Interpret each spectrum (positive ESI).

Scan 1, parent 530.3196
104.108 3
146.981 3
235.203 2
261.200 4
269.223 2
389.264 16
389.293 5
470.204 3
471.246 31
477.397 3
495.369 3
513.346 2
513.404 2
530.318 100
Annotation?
The ion is C25H50NNaO7P+. Class: Glycerophospholipids. Confidence 0.93. Elutes at 1.5 min.
Peak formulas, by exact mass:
- 146.981 C2H5NaO4P+
- 235.203 C14H28NaO+
- 471.246 C22H41NaO7P+ (loss of C3H9N)
- 530.318 C25H50NNaO7P+ precursor

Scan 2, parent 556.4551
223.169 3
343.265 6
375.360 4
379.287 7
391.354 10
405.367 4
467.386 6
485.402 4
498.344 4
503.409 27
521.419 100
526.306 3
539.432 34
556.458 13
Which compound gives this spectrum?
Tentative composition C32H62NO6+. Confidence 0.59. Elutes at 1.5 min.
Ranked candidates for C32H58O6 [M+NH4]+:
- 13,20-dioxodotriacontanedioic acid, O=C(O)CCCCCCCCCCCC(=O)CCCCCCC(=O)CCCCCCCCCCCC(=O)O (0.34)
- other (0.66)
Peak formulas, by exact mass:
- 375.360 C26H47O+ (loss of C6H15NO5)
- 391.354 C26H47O2+ (loss of C6H15NO4)
- 467.386 C32H51O2+ (loss of H11NO4)
- 503.409 C32H55O4+ (loss of 2 H2O + NH3)
- 521.419 C32H57O5+ (loss of H2O + NH3)
- 539.432 C32H59O6+ (loss of NH3)
- 556.458 C32H62NO6+ precursor

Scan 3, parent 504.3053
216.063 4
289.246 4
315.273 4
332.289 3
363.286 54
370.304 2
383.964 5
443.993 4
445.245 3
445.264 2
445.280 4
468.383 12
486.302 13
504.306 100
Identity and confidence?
Lipid: LPE 20:3 (C25H46NO7P, [M+H]+). Elutes at 1.6 min.
Peak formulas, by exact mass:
- 216.063 C5H15NO6P+
- 363.286 C23H39O3+ (loss of C2H8NO4P)
- 504.306 C25H47NO7P+ precursor

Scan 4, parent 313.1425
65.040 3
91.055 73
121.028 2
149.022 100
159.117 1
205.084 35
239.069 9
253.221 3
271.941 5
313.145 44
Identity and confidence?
The ion is C19H21O4+. Class: Benzene and substituted derivatives. Confidence 1.00. Elutes at 1.9 min.
Peak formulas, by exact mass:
- 91.055 C7H7+
- 149.022 C8H5O3+ (loss of C11H16O)
- 205.084 C12H13O3+ (loss of C7H8O)
- 239.069 C15H11O3+ (loss of C4H10O)
- 313.145 C19H21O4+ precursor

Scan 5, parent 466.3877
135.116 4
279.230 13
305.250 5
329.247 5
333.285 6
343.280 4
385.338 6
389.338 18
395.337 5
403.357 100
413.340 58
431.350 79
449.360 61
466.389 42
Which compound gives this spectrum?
The ion is C28H52NO4+. Confidence 1.00. Elutes at 1.9 min.
Peak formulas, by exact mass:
- 135.116 C10H15+
- 279.230 C18H31O2+ (loss of C10H21NO2)
- 389.338 C26H45O2+ (loss of C2H7NO2)
- 403.357 C27H47O2+ (loss of CH5NO2)
- 413.340 C28H45O2+ (loss of 2 H2O + NH3)
- 431.350 C28H47O3+ (loss of H2O + NH3)
- 449.360 C28H49O4+ (loss of NH3)
- 466.389 C28H52NO4+ precursor

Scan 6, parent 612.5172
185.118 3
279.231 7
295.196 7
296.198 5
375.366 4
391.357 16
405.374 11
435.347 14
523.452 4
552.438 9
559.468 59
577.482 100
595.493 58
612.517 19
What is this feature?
C36H70NO6+; most likely C36H66O6 as [M+NH4]+. No structure assigned. Confidence 0.85. Elutes at 2.2 min.
Peak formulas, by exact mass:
- 279.231 C18H31O2+
- 391.357 C26H47O2+
- 405.374 C27H49O2+
- 559.468 C36H63O4+ (loss of 2 H2O + NH3)
- 577.482 C36H65O5+ (loss of H2O + NH3)
- 595.493 C36H67O6+ (loss of NH3)
- 612.517 C36H70NO6+ precursor

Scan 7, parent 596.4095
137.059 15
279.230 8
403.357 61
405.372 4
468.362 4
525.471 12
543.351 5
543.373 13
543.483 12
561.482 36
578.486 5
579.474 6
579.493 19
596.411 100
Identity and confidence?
The ion is C33H58NO8+. Confidence 0.99. Elutes at 2.7 min.
Peak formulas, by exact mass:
- 137.059 C8H9O2+
- 279.230 C18H31O2+
- 403.357 C27H47O2+ (loss of C6H11NO6)
- 405.372 C27H49O2+ (loss of C6H9NO6)
- 543.373 C29H53NO8+•
- 596.411 C33H58NO8+ precursor

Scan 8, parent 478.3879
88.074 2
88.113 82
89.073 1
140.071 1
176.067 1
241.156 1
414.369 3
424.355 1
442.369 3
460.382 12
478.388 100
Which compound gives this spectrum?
The ion is C29H52NO4+. Confidence 0.98. Elutes at 3.4 min.
Peak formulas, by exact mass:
- 88.113 C5H14N+
- 442.369 C29H48NO2+ (loss of 2 H2O)
- 478.388 C29H52NO4+ precursor

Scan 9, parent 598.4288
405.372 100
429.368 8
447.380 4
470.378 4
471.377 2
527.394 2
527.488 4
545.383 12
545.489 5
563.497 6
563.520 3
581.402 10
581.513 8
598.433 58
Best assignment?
C33H60NO8+; most likely C33H56O8 as [M+NH4]+. No structure assigned. Confidence 0.95. Elutes at 3.8 min.
Ranked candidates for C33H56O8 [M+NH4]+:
- CCCCCCCCCCCCCCCCCCCCCc1cc(O)cc(OC2OC(C(=O)O)C(O)C(O)C2O)c1 (in silico) (0.21)
- other (0.79)
Peak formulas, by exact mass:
- 405.372 C27H49O2+ (loss of C6H11NO6)
- 545.383 C33H53O6+ (loss of 2 H2O + NH3)
- 581.402 C33H57O8+ (loss of NH3)
- 598.433 C33H60NO8+ precursor

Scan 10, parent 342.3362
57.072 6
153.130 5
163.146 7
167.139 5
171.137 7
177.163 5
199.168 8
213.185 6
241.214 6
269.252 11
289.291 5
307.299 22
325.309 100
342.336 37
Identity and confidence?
The ion is C21H44NO2+. Confidence 0.99. Elutes at 4.1 min.
Ranked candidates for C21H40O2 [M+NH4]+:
- 10-[(1R,2S)-2-octylcyclopropyl]decanoic acid, CCCCCCCCC1CC1CCCCCCCCCC(=O)O (0.10)
- other (0.90)
Peak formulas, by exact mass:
- 171.137 C10H19O2+ (loss of C11H25N)
- 177.163 C13H21+ (loss of C8H23NO2)
- 199.168 C12H23O2+ (loss of C9H21N)
- 213.185 C13H25O2+ (loss of C8H19N)
- 241.214 C15H29O2+ (loss of C6H15N)
- 307.299 C21H39O+ (loss of H2O + NH3)
- 325.309 C21H41O2+ (loss of NH3)
- 342.336 C21H44NO2+ precursor

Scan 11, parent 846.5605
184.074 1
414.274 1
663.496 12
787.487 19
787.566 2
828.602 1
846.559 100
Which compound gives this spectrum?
[M+Na]+ of PC 38:5;O, C46H82NO9P. Confidence 0.93. Elutes at 5.1 min.
Peak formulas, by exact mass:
- 184.074 C12H10NO+
- 787.487 C43H73NaO9P+ (loss of C3H9N)
- 846.559 C46H82NNaO9P+ precursor

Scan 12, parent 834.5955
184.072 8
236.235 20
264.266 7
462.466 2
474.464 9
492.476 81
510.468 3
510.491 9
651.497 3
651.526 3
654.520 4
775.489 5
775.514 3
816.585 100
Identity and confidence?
[M+H]+ of C44H83NO13. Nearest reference: Hex2Cer 32:1;O2; the fit is partial. (dihexosylceramide). Elutes at 5.2 min.
Peak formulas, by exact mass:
- 474.464 C32H60NO+
- 816.585 C44H82NO12+ (loss of H2O)

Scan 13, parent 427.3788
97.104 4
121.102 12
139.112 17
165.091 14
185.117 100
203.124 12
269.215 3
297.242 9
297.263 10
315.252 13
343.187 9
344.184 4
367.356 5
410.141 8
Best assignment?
C26H51O4+; most likely C26H50O4 as [M+H]+. No structure assigned. Class: Fatty Acyls. Confidence 0.95. Elutes at 5.6 min.
Ranked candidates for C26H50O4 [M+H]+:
- Dioctyl sebacate, CCCCCCCCOC(=O)CCCCCCCCC(=O)OCCCCCCCC (0.30)
- bis (2ethylhexyl) sebacate, CCCCC(CC)COC(=O)CCCCCCCCC(=O)OCC(CC)CCCC (0.14)
- bis(6-methylheptyl) decanedioate, CC(C)CCCCCOC(=O)CCCCCCCCC(=O)OCCCCCC(C)C (0.04)
- other (0.52)
Peak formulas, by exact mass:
- 121.102 C9H13+
- 139.112 C9H15O+
- 165.091 C10H13O2+
- 185.117 C10H17O3+
- 297.242 C18H33O3+ (loss of C8H18O)
- 315.252 C18H35O4+ (loss of C8H16)
- 367.356 C24H47O2+ (loss of C2H4O2)

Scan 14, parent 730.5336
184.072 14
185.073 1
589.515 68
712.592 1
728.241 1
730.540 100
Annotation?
The ion is C40H77NO8P+. Class: Glycerophospholipids. Confidence 0.98. Elutes at 6.6 min.
Peak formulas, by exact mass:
- 184.072 C5H15NO4P+
- 589.515 C38H69O4+ (loss of C2H8NO4P)
- 730.540 C40H77NO8P+ precursor

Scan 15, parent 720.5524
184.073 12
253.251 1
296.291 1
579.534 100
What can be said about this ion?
The ion is C39H79NO8P+. Class: Glycerophospholipids. Confidence 1.00. Elutes at 7.2 min.
Peak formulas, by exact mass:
- 184.073 C5H15NO4P+
- 579.534 C37H71O4+ (loss of C2H8NO4P)

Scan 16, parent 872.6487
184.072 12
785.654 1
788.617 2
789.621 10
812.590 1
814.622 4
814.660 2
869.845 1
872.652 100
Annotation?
Lipid: PC O-44:8 (C52H90NO7P, [M+H]+). Sum composition; the individual chains are not resolved. Elutes at 7.4 min.
Peak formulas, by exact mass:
- 184.072 C5H15NO4P+
- 785.654 C50H90O4P+ (loss of C2HNO3)
- 812.590 C49H83NO6P+ (loss of C3H8O)
- 814.622 C50H87O6P+•
- 814.660 C51H91O5P+•
- 872.652 C52H91NO7P+ precursor

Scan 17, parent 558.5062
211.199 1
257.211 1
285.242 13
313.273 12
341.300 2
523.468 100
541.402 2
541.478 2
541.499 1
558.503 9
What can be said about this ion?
Tentative composition C33H68NO5+. Elutes at 7.4 min.
Peak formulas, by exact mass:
- 285.242 C17H33O3+
- 313.273 C19H37O3+
- 523.468 C33H63O4+ (loss of H2O + NH3)
- 558.503 C33H68NO5+ precursor

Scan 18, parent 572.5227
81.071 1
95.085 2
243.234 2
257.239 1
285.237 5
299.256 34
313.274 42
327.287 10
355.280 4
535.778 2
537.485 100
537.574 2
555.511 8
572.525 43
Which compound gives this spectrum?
Fragments are those of a diacylglycerol. Mass fits DG 15:0_16:0, C34H66O5, as [M+NH4]+. The spectrum gives chain length, not branching or attachment site. Elutes at 7.6 min.
Peak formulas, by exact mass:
- 299.256 C18H35O3+
- 313.274 C19H37O3+
- 327.287 C20H39O3+
- 537.485 C34H65O4+ (loss of H2O + NH3)
- 572.525 C34H70NO5+ precursor

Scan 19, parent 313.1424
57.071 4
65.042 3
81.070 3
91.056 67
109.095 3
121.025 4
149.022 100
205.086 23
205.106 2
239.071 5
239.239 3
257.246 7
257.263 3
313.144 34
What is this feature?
Not annotated. Elutes at 7.9 min.

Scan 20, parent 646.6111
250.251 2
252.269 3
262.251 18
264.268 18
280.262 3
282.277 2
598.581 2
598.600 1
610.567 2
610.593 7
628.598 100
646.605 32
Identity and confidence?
The ion is C42H80NO3+. Class: Sphingolipids. Confidence 0.99. Elutes at 8.1 min.
Peak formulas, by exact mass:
- 262.251 C18H32N+
- 264.268 C18H34N+
- 610.593 C42H76NO+ (loss of 2 H2O)
- 628.598 C42H78NO2+ (loss of H2O)
- 646.605 C42H80NO3+ precursor

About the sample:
Organism listed for the study: Homo sapiens
Project: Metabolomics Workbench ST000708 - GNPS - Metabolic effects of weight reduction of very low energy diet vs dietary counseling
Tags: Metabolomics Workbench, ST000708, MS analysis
